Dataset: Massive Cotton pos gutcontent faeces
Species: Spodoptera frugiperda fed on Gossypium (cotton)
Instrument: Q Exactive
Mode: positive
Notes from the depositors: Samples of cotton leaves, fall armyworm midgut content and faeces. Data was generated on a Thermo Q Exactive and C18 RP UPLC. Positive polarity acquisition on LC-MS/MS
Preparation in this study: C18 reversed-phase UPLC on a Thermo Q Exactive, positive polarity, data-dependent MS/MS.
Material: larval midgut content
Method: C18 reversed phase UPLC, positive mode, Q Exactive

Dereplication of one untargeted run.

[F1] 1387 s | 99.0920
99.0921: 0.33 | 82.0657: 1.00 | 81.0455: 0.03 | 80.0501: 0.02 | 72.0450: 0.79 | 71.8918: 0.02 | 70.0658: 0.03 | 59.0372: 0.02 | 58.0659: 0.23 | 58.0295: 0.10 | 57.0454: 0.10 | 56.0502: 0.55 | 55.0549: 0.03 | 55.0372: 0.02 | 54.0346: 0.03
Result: Main product ions: 82.0657 C5H8N+, 56.0502 C3H6N+. The ion is C5H11N2+.

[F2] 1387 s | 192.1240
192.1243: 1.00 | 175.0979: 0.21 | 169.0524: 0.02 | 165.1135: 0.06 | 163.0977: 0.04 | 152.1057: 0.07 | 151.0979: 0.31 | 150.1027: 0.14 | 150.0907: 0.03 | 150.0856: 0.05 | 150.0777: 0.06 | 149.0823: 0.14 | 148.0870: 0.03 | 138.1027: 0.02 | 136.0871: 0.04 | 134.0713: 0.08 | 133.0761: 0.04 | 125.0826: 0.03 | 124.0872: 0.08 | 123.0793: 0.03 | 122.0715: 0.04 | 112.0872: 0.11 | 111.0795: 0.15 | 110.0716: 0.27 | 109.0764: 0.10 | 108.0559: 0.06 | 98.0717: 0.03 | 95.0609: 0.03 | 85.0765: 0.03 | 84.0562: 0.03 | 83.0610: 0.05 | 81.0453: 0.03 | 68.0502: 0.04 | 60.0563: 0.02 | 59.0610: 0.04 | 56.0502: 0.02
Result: Assigned ions: 175.0979 C9H11N4+, 151.0979 C7H11N4+, 150.1027 C8H12N3+, 110.0716 C5H8N3+. The ion is C9H14N5+.

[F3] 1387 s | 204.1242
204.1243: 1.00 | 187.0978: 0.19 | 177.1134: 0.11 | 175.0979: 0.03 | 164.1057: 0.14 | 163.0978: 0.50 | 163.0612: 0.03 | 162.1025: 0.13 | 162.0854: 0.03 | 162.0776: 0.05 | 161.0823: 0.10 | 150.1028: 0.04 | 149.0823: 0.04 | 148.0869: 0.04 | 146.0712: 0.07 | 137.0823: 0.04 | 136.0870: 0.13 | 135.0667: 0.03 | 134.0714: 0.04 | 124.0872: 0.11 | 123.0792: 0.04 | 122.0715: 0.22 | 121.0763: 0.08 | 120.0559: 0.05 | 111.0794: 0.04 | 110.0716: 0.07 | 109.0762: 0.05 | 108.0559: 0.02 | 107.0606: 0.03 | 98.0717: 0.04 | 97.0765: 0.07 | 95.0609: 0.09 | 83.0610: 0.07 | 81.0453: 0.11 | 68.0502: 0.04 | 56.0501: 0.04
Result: Peaks explained: 187.0978 C10H11N4+, 163.0978 C8H11N4+, 162.1025 C9H12N3+, 122.0715 C6H8N3+. The ion is C10H14N5+.

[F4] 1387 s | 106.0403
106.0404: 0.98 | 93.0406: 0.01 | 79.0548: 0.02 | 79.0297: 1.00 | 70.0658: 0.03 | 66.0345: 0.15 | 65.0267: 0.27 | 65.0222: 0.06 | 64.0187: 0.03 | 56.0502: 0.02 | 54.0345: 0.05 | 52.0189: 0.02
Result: Best ion formula, uncertain: C5H4N3+.

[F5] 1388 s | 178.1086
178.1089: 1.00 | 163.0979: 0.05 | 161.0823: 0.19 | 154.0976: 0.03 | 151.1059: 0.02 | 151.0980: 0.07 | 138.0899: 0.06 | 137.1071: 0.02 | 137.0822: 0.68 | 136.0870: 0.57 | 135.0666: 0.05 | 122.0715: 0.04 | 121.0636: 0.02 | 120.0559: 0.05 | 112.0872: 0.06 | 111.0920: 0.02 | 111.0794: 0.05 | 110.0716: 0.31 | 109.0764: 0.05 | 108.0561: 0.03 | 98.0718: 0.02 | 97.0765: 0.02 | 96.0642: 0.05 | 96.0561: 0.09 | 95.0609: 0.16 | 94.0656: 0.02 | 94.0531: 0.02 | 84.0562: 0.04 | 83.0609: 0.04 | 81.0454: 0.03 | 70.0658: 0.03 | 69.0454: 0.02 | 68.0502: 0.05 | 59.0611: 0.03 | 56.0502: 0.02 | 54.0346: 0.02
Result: The ion is C8H12N5+.

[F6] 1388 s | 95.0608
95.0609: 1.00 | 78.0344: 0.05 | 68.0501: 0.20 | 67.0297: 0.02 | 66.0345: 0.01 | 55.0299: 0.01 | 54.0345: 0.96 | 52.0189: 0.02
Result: The ion is C5H7N2+.

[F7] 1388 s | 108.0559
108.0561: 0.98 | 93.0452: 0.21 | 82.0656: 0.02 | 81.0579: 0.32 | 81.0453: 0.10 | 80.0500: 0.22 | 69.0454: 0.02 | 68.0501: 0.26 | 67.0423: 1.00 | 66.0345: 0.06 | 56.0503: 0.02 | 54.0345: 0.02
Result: Ion C5H6N3+, likely [M+H]+ of C5H5N3; structure open.

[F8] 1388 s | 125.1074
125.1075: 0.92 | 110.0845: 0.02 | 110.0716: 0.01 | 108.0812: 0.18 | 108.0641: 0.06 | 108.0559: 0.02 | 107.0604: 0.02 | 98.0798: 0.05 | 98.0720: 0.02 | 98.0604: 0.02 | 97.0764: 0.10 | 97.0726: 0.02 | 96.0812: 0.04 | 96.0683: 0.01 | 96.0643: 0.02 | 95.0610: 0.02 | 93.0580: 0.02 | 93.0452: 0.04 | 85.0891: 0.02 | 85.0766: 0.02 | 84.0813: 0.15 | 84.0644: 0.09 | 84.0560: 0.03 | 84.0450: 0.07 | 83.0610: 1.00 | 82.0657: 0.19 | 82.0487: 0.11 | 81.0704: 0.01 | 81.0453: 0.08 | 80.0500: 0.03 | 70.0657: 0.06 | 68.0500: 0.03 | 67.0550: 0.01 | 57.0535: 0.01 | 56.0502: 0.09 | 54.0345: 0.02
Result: The ion is C7H13N2+.

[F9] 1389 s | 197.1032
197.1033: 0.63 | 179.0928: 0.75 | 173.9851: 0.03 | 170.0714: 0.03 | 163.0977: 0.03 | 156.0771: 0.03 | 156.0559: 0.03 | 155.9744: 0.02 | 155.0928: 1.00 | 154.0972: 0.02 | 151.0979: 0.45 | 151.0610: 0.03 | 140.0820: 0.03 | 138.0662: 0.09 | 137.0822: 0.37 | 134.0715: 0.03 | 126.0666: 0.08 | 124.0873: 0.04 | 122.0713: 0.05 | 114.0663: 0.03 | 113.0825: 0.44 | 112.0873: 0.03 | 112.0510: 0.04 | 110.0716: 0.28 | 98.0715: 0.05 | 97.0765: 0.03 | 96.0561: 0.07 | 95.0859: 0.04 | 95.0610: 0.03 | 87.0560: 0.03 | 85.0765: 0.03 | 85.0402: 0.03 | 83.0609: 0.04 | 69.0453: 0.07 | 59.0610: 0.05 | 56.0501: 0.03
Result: Ion C8H13N4O2+, likely [M+H]+ of C8H12N4O2; structure open.

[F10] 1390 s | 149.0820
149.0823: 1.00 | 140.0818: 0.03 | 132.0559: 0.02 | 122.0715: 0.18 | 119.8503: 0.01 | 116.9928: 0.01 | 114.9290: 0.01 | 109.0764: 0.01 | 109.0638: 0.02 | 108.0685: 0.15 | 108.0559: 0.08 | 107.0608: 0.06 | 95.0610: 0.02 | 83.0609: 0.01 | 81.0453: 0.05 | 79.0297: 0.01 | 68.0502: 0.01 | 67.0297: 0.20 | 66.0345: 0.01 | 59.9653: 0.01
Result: The ion is C7H9N4+.

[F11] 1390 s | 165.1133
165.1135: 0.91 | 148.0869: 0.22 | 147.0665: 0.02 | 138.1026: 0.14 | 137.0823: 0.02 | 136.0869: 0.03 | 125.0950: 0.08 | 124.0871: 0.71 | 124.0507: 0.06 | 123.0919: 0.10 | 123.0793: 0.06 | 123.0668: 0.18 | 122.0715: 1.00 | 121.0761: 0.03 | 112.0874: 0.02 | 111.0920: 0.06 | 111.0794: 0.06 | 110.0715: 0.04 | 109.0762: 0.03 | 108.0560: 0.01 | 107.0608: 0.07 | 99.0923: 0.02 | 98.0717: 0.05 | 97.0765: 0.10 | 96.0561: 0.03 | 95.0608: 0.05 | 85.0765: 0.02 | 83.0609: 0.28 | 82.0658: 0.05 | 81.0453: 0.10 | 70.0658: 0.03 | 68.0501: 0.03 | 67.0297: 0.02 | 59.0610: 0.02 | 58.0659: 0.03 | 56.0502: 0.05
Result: Peaks explained: 124.0871 C6H10N3+, 122.0715 C6H8N3+. The ion is C8H13N4+.

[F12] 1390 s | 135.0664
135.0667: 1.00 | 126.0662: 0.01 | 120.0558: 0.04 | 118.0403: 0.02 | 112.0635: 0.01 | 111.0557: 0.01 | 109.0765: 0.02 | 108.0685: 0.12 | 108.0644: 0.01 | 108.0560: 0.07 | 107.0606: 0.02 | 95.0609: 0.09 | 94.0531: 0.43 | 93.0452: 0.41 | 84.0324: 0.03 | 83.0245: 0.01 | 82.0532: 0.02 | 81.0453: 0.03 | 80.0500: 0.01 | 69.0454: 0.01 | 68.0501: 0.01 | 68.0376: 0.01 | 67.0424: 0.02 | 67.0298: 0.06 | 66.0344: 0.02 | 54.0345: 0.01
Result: The ion is C6H7N4+.

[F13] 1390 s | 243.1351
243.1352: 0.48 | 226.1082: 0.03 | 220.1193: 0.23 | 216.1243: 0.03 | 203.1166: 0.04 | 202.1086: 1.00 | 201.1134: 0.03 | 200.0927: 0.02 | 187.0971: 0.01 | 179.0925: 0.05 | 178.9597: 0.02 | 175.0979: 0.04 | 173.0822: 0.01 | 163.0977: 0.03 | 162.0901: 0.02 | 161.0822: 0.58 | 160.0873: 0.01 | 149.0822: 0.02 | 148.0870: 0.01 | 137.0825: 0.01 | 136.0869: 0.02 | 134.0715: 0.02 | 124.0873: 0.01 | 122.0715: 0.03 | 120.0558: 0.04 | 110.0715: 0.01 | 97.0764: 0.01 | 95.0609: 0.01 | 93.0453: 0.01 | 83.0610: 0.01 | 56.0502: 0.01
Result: The ion is C12H15N6+. Another ion of the same compound would help confirm this.

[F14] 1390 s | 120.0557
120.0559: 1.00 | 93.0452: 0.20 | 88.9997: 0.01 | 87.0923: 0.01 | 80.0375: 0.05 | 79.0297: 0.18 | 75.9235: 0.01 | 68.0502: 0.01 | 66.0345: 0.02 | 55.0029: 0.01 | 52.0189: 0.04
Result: The ion is C6H6N3+.

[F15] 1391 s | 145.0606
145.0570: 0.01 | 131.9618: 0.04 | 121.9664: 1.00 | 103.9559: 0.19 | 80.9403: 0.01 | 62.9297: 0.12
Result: Unknown.

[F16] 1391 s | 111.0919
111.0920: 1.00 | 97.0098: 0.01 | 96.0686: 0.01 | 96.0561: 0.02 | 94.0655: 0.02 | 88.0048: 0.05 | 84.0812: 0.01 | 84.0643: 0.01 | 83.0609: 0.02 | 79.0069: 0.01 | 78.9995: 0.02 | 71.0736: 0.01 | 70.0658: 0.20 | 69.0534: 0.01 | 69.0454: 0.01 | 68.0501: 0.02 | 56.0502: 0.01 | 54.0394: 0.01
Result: The ion is C6H11N2+.

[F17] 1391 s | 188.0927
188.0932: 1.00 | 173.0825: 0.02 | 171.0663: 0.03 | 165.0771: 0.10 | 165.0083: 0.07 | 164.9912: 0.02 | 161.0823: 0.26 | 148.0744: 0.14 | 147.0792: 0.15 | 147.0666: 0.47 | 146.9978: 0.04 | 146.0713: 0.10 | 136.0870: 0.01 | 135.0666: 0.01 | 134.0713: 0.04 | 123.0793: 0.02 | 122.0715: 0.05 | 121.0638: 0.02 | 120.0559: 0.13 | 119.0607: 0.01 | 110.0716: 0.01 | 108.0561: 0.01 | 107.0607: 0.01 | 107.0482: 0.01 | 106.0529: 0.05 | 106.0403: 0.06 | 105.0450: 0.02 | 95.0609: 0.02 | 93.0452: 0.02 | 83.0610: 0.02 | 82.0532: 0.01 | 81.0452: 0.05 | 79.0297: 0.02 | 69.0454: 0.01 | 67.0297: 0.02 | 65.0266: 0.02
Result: The ion is C9H10N5+.

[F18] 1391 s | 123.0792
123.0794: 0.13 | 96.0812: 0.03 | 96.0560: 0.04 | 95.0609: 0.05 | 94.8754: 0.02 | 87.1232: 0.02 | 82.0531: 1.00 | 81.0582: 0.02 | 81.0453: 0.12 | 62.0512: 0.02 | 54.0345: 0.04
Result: No annotation.
